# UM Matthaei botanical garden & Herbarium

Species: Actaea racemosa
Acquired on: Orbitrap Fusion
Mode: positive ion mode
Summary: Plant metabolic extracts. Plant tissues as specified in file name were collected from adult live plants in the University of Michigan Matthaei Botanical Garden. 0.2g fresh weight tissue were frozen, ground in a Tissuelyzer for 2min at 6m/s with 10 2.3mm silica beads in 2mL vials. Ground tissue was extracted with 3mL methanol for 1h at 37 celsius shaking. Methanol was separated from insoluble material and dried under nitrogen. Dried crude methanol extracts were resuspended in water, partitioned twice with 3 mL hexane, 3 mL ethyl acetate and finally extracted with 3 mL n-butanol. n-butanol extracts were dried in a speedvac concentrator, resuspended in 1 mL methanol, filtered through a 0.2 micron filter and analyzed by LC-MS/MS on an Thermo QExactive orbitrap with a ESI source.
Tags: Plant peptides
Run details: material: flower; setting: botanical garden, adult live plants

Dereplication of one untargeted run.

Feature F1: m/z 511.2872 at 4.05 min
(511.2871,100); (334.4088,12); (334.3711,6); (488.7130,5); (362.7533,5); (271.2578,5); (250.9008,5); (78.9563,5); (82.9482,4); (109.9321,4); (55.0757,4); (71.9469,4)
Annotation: No confident match or formula.

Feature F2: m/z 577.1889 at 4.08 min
(415.1354,100) C20H24NaO8+; (577.1856,26) C26H34NaO13+ (precursor); (287.0551,9) C15H11O6+; (226.2275,2); (195.7844,2); (55.9727,1)
Annotation: Composition C26H34NaO13+; not identified further.

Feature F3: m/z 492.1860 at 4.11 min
(177.0543,100) C10H9O3+; (154.0860,22) C8H12NO2+; (137.0595,21) C8H9O2+; (321.0962,8) C16H17O7+; (122.0600,7) C7H8NO+; (339.1069,4); (492.1843,3) C24H30NO10+ (precursor); (244.0963,2); (313.1063,1); (123.0441,1); (195.0648,1); (330.1332,1)
Annotation: Ion C24H30NO10+, likely [M+H]+ of C24H29NO10; structure open.

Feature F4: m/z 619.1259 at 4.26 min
(295.0419,100) C11H12NaO8+; (457.0739,56) C20H18NaO11+; (185.0211,12) C9H6NaO3+; (317.0851,10) C11H18NaO9+; (457.1435,5); (334.3881,5); (163.0388,4) C9H7O3+; (271.2490,3); (82.9404,2); (240.1791,2); (244.8609,2); (598.1053,2); (232.8586,2); (209.8944,2); (302.1886,2)
Annotation: Ion C26H28NaO16+, likely [M+Na]+ of C26H28O16; structure open.

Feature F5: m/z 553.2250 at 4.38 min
(347.0941,100) C12H20NaO10+; (553.2240,88) C25H38NaO12+ (precursor); (345.0785,22) C12H18NaO10+; (285.0938,5) C11H18NaO7+; (231.1355,4); (512.2903,3); (287.0719,3); (229.1192,3); (239.9763,2); (392.0895,2)
Annotation: Ion C25H38NaO12+, likely [M+Na]+ of C25H38O12; structure open.
Candidates for C25H38O12 [M+Na]+, with the chance of each: CC1=CC(=O)CC(C)(C)C1(O)C=CC(C)OC1OC(COC(=O)CC(C)(O)CC(=O)O)C(O)C(O)C1O, p=0.12 | not listed, p=0.88

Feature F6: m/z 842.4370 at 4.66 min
(321.2418,100) C20H33O3+; (285.2206,68) C20H29O+; (303.2313,68) C20H31O2+; (145.0493,54) C6H9O4+; (85.0288,32) C4H5O2+; (163.0597,29) C6H11O5+; (325.1127,19) C12H21O10+; (127.0390,19) C6H7O3+; (267.2107,18) C20H27+; (203.1428,12) C14H19O+; (109.1011,12) C8H13+; (151.1116,11) C10H15O+; (97.0286,10) C5H5O2+; (135.1165,10) C10H15+; (221.1531,8) C14H21O2+; (185.1322,8) C14H17+; (257.2259,7) C19H29+; (133.1013,7) C10H13+
Annotation: Ion C38H68NO19+, likely [M+NH4]+ of C38H64O19; structure open.

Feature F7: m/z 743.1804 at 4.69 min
(163.0388,100) C9H7O3+; (277.0703,84) C14H13O6+; (287.0547,53) C15H11O6+; (295.0809,45) C14H15O7+; (217.0492,29) C12H9O4+; (115.0391,13) C5H7O3+; (97.0288,8) C5H5O2+; (213.0544,6) C13H9O3+; (241.0490,5) C14H9O4+; (231.0646,5) C13H11O4+; (259.0603,4) C14H11O5+; (295.0479,3); (177.0533,2); (201.0543,2); (633.4099,2); (483.2637,2); (123.0443,1); (178.0145,1)
Annotation: Composition C35H35O18+; not identified further. Class: Flavonoids.

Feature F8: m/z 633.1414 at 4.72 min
(295.0419,100) C11H12NaO8+; (471.0891,83) C21H20NaO11+; (177.0544,42) C10H9O3+; (199.0362,24) C10H8NaO3+; (205.0467,9) C9H10NaO4+; (277.0310,8) C11H10NaO7+; (217.0479,5) C10H10NaO4+; (249.0367,4); (185.0415,2); (633.1488,2) C27H30NaO16+ (precursor); (381.0941,1); (557.8306,1); (79.9415,1); (159.1745,1); (363.7384,1); (111.0290,1); (85.8804,1)
Annotation: Ion C27H30NaO16+, likely [M+Na]+ of C27H30O16; structure open.

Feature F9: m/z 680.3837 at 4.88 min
(321.2418,100) C20H33O3+; (285.2207,80) C20H29O+; (303.2313,80) C20H31O2+; (267.2102,28) C20H27+; (135.1167,25) C10H15+; (151.1115,23) C10H15O+; (109.1013,17) C8H13+; (133.1011,16) C10H13+; (203.1427,13) C14H19O+; (185.1322,11) C14H17+; (173.1322,11) C13H17+; (85.0288,11) C4H5O2+; (145.0493,10) C6H9O4+; (187.1478,10); (257.2256,9) C19H29+; (95.0859,9) C7H11+; (159.1165,8); (221.1531,8) C14H21O2+
Annotation: Ion C32H58NO14+, likely [M+NH4]+ of C32H54O14; structure open. Class: Prenol lipids.

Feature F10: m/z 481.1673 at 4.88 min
(481.1673,100) C21H30NaO11+ (precursor); (319.1147,38) C15H20NaO6+; (318.1068,20) C15H19NaO6+•; (300.0968,1); (301.1045,1); (396.1023,1); (234.0484,1); (259.0568,1); (303.0830,1)
Annotation: Ion C21H30NaO11+, likely [M+Na]+ of C21H30O11; structure open.

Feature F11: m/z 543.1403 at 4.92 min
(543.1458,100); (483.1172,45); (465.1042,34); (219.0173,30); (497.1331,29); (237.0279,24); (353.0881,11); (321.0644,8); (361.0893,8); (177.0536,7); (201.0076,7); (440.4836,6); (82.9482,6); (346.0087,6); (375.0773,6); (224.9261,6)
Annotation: No confident match or formula.

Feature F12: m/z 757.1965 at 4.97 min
(177.0544,100) C10H9O3+; (291.0858,81) C15H15O6+; (287.0545,39) C15H11O6+; (309.0961,36) C15H17O7+; (231.0647,35) C13H11O4+; (137.0593,4); (97.0289,3); (167.0336,3); (334.3839,3); (685.6801,2); (592.7198,2); (316.1538,2); (404.8781,2)
Annotation: Composition C36H37O18+; not identified further. Class: Flavonoids.

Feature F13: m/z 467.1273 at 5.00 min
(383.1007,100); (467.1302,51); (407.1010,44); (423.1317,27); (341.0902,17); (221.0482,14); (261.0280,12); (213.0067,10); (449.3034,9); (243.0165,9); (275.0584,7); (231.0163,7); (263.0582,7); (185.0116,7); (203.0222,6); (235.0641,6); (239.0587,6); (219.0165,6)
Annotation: Not annotated.

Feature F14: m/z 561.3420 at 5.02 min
(411.2884,100) C27H39O3+; (429.3000,69) C27H41O4+; (393.2782,67) C27H37O2+; (187.1482,33); (561.3424,27) C32H49O8+ (precursor); (375.2679,25); (95.0859,24) C7H11+; (73.0289,23) C3H5O2+; (543.3315,17) C32H47O7+ loss of H2O; (107.0859,17) C8H11+; (209.1172,16) C12H17O3+; (147.1166,16) C11H15+; (309.2212,15) C22H29O+; (159.1163,10); (163.1113,10) C11H15O+; (173.1326,10) C13H17+; (337.2541,9) C24H33O+; (185.1317,9) C14H17+
Annotation: Composition C32H49O8+; not identified further. Class: Steroids and steroid derivatives.

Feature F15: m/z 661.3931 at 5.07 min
(451.3195,100) C30H43O3+; (433.3094,76) C30H41O2+; (397.2720,49); (661.3926,42) C37H57O10+ (precursor); (511.3434,27) C32H47O5+; (469.3298,26) C30H45O4+; (379.2629,25) C26H35O2+; (125.0963,22) C8H13O+; (415.2977,22); (177.1270,18) C12H17O+; (149.0960,18) C10H13O+; (255.1731,17); (95.0859,16) C7H11+; (493.3289,15); (273.1841,13) C18H25O2+; (361.2524,13) C26H33O+; (123.0803,12) C8H11O+; (73.0289,11) C3H5O2+
Annotation: Composition C37H57O10+; not identified further.

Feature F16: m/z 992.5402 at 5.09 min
(145.0492,100) C6H9O4+; (85.0289,59) C4H5O2+; (163.0600,56) C6H11O5+; (397.3107,32) C27H41O2+; (127.0390,30) C6H7O3+; (325.1130,30) C12H21O10+; (323.2728,23) C24H35+; (471.3487,19) C30H47O4+; (379.2980,18) C27H39O+; (453.3367,17) C30H45O3+; (97.0288,16) C5H5O2+; (203.1791,12) C15H23+; (415.3199,12) C27H43O3+; (157.0856,11) C8H13O3+; (289.0892,7); (187.1481,6); (175.1478,6) C13H19+; (497.3008,6)
Annotation: Ion C48H82NO20+, likely [M+NH4]+ of C48H78O20; structure open.

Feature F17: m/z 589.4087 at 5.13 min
(313.2518,100) C22H33O+; (295.2418,80) C22H31+; (297.2576,71) C22H33+; (109.1014,33) C8H13+; (73.0289,30) C3H5O2+; (187.1475,26); (439.3565,26) C30H47O2+; (315.2682,22) C22H35O+; (201.1634,20) C15H21+; (353.2827,20) C25H37O+; (173.1325,17) C13H17+; (95.0858,15) C7H11+; (421.3456,15) C30H45O+; (589.4069,14) C35H57O7+ (precursor); (121.1011,13); (149.1324,13) C11H17+; (161.1323,12) C12H17+; (175.1477,12) C13H19+
Annotation: Composition C35H57O7+; not identified further.

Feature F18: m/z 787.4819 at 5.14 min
(297.2570,100) C22H33+; (313.2519,65) C22H33O+; (439.3565,56) C30H47O2+; (295.2415,48) C22H31+; (143.1064,33) C8H15O2+; (421.3458,33) C30H45O+; (315.2676,31) C22H35O+; (109.1013,24) C8H13+; (353.2837,24) C25H37O+; (187.1478,23); (201.1637,21) C15H21+; (457.3662,21) C30H49O3+; (175.1478,17) C13H19+; (173.1323,16) C13H17+; (161.1324,12) C12H17+; (125.0964,12) C8H13O+; (95.0860,11) C7H11+; (335.2722,10) C25H35+
Annotation: Ion C41H71O14+, likely [M+H]+ of C41H70O14; structure open.

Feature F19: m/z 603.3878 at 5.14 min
(453.3354,100) C30H45O3+; (603.3884,99) C35H55O8+ (precursor); (435.3249,71) C30H43O2+; (471.3465,51) C30H47O4+; (109.1013,49) C8H13+; (73.0289,37) C3H5O2+; (271.2059,23) C19H27O+; (585.3761,23) C35H53O7+ loss of H2O; (123.1168,20) C9H15+; (95.0862,19) C7H11+; (253.1942,18) C19H25+; (127.1117,17) C8H15O+; (417.3154,16); (159.1165,14); (179.1426,11) C12H19O+; (255.1742,10) C18H23O+; (115.0391,10) C5H7O3+; (201.1636,10) C15H21+
Annotation: Composition C35H55O8+; not identified further.

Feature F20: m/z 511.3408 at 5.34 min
(433.3097,100) C30H41O2+ loss of C2H6O3; (451.3198,61) C30H43O3+ loss of C2H4O2; (415.2987,43) C30H39O+ loss of C2H8O4; (95.0859,30) C7H11+; (511.3416,26) C32H47O5+ (precursor); (177.1271,24) C12H17O+; (125.0961,23) C8H13O+; (109.1013,19) C8H13+; (379.2623,19) C26H35O2+; (237.1634,17) C18H21+; (107.0858,16) C8H11+; (493.3306,15) C32H45O4+ loss of H2O; (255.1740,12) C18H23O+; (119.0856,12) C9H11+; (121.1012,11); (159.1166,10); (361.2521,10) C26H33O+; (397.2746,9) C26H37O3+
Annotation: Composition C32H47O5+; not identified further.

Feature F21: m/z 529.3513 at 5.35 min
(451.3199,100) C30H43O3+ loss of C2H6O3; (433.3094,65) C30H41O2+ loss of C2H8O4; (397.2731,32) C26H37O3+; (469.3305,22) C30H45O4+ loss of C2H4O2; (125.0960,22) C8H13O+; (95.0858,17) C7H11+; (379.2617,17) C26H35O2+; (415.2984,16) C30H39O+; (255.1739,15) C18H23O+; (511.3417,13) C32H47O5+ loss of H2O; (177.1272,11) C12H17O+; (529.3511,10) C32H49O6+ (precursor); (123.0803,10) C8H11O+; (107.0856,9) C8H11+; (493.3293,9) C32H45O4+ loss of 2 H2O; (109.1013,9) C8H13+; (361.2520,9); (149.0958,8) C10H13O+
Annotation: Composition C32H49O6+; not identified further.

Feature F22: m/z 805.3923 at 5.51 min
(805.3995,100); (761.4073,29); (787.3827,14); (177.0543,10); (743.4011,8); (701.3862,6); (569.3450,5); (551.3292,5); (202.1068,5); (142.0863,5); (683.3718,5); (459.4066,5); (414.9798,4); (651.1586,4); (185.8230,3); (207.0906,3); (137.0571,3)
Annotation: No confident match or formula.

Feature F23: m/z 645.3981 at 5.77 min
(149.0959,100) C10H13O+; (435.3250,89) C30H43O2+; (645.3978,85) C37H57O9+ (precursor); (453.3356,56) C30H45O3+; (417.3140,39) C30H41O+; (567.3671,35) C35H51O6+ loss of C2H6O3; (201.1635,29) C15H21+; (399.2891,28) C26H39O3+; (95.0859,26) C7H11+; (253.1946,25) C19H25+; (381.2777,25) C26H37O2+; (585.3774,21) C35H53O7+ loss of C2H4O2; (73.0289,17) C3H5O2+; (145.1010,15) C11H13+; (109.1013,13) C8H13+; (199.1477,12) C15H19+; (107.0856,12) C8H11+; (363.2667,11)
Annotation: Composition C37H57O9+; not identified further.

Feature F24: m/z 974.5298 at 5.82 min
(145.0493,100) C6H9O4+; (85.0288,64) C4H5O2+; (163.0599,45) C6H11O5+; (453.3356,37) C30H45O3+; (127.0389,35) C6H7O3+; (325.1124,30) C12H21O10+; (435.3252,23) C30H43O2+; (323.2726,20) C24H35+; (97.0287,17) C5H5O2+; (203.1792,13) C15H23+; (201.1633,10) C15H21+; (123.0805,8) C8H11O+; (187.1476,8); (121.1011,7); (147.1164,7) C11H15+; (109.1015,6) C8H13+; (189.1631,6) C14H21+; (417.3151,6) C30H41O+
Annotation: Ion C48H80NO19+, likely [M+NH4]+ of C48H76O19; structure open. Class: Steroids and steroid derivatives.

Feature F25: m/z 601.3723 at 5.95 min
(601.3727,100) C35H53O8+ (precursor); (451.3201,27) C30H43O3+; (433.3093,18) C30H41O2+; (469.3305,14) C30H45O4+; (149.0961,9) C10H13O+; (583.3606,8) C35H51O7+ loss of H2O; (381.2788,7) C26H37O2+; (423.3251,7) C29H43O2+; (363.2675,6) C26H35O+; (397.2729,6) C26H37O3+; (115.0390,5) C5H7O3+; (251.1789,5) C19H23+; (415.3004,5); (269.1903,5) C19H25O+; (95.0860,4) C7H11+; (565.3506,4) C35H49O6+ loss of 2 H2O; (287.2007,4) C19H27O2+; (379.2618,3) C26H35O2+
Annotation: Composition C35H53O8+; not identified further.

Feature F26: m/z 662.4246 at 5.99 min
(662.4254,100) C37H60NO9+ (precursor); (644.4153,23) C37H58NO8+ loss of H2O; (435.3254,22) C30H43O2+; (585.3773,21) C35H53O7+ loss of C2H7NO2; (453.3354,19) C30H45O3+; (149.0960,16) C10H13O+; (379.2622,14) C26H35O2+; (58.0659,11) C3H8N+; (100.0761,11) C5H10NO+; (529.3146,10) C31H45O7+; (494.3603,10) C29H50O6+•; (201.1637,10) C15H21+; (603.3871,7) C35H55O8+ loss of C2H5NO; (512.3728,7) C32H50NO4+; (417.3141,7); (397.2735,6) C26H37O3+; (253.1940,5) C19H25+; (128.0705,5) C6H10NO2+
Annotation: Composition C37H60NO9+; not identified further.

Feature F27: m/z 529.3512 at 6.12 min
(451.3199,100) C30H43O3+ loss of C2H6O3; (511.3407,22) C32H47O5+ loss of H2O; (433.3098,21) C30H41O2+ loss of C2H8O4; (397.2728,18) C26H37O3+; (469.3317,15) C30H45O4+ loss of C2H4O2; (177.1269,12) C12H17O+; (379.2617,11) C26H35O2+; (529.3528,10) C32H49O6+ (precursor); (149.0958,10) C10H13O+; (83.0497,9) C5H7O+; (415.2954,8); (107.0855,8) C8H11+; (81.0704,7) C6H9+; (273.1850,7) C18H25O2+; (95.0858,7) C7H11+; (139.0753,6) C8H11O2+; (255.1743,5) C18H23O+; (423.3228,5)
Annotation: Composition C32H49O6+; not identified further.

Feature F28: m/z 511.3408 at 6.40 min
(451.3200,100); (433.3096,42); (511.3417,27) C30H48NaO5+ (precursor); (415.2988,11); (493.3309,11) C30H46NaO4+ loss of H2O; (107.0857,9) C8H11+; (81.0704,9) C6H9+; (149.0958,8); (95.0858,8) C7H11+; (397.2736,7); (379.2622,6); (109.1014,6) C8H13+; (83.0497,6); (361.2511,5); (177.1269,5); (335.2357,5); (121.1012,4); (159.1170,4)
Annotation: Level 3: C30H48O5 | [M+Na]+ | alisol F or isomer | CC12CC3OC(C(O)C(C)(C)O)CC(C)C3=C1CC(O)C1C3(C)CCC(=O)C(C)(C)C3CCC12C. Compound class: Lipids and lipid-like molecules / Prenol lipids.

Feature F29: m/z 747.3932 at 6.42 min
(201.0390,100); (219.0496,72) C8H11O7+; (115.0390,67) C5H7O3+; (451.3197,52) C30H43O3+; (85.0288,47) C4H5O2+; (97.0288,41) C5H5O2+; (687.3724,31) C38H55O11+ loss of C2H4O2; (433.3103,29) C30H41O2+; (511.3416,27) C32H47O5+; (83.0500,16) C5H7O+; (107.0857,15) C8H11+; (149.0965,14) C10H13O+; (379.2637,14) C26H35O2+; (415.2991,13) C30H39O+; (177.1276,13) C12H17O+; (95.0859,12) C7H11+; (493.3314,12) C32H45O4+; (688.3760,12)
Annotation: Ion C40H59O13+, likely [M+H]+ of C40H58O13; structure open.

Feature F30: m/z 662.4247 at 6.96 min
(662.4247,100) C37H60NO9+ (precursor); (644.4144,23) C37H58NO8+ loss of H2O; (435.3249,23) C30H43O2+; (453.3355,21) C30H45O3+; (585.3784,20) C35H53O7+ loss of C2H7NO2; (149.0960,15) C10H13O+; (100.0760,14) C5H10NO+; (379.2625,14) C26H35O2+; (512.3738,11) C32H50NO4+; (529.3148,11) C31H45O7+; (494.3615,11) C32H48NO3+; (58.0658,10) C3H8N+; (201.1635,10) C15H21+; (603.3875,8) C35H55O8+ loss of C2H5NO; (417.3156,7); (397.2733,6) C26H37O3+; (271.2045,6) C19H27O+; (253.1943,5) C19H25+
Annotation: Composition C37H60NO9+; not identified further.

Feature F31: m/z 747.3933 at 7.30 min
(201.0391,100); (115.0391,59) C5H7O3+; (219.0496,52) C8H11O7+; (97.0287,36) C5H5O2+; (85.0288,32) C4H5O2+; (687.3733,19) C38H55O11+ loss of C2H4O2; (451.3198,19) C30H43O3+; (433.3098,17) C30H41O2+; (469.3302,12) C30H45O4+; (87.0080,11) C3H3O3+; (125.0962,9) C8H13O+; (171.0286,7) C7H7O5+; (69.0342,7) C4H5O+; (105.0187,7) C3H5O4+; (247.1688,7) C16H23O2+; (747.3943,6) C40H59O13+ (precursor); (95.0859,6) C7H11+; (415.2980,5) C30H39O+
Annotation: Ion C40H59O13+, likely [M+H]+ of C40H58O13; structure open. Class: Steroids and steroid derivatives.
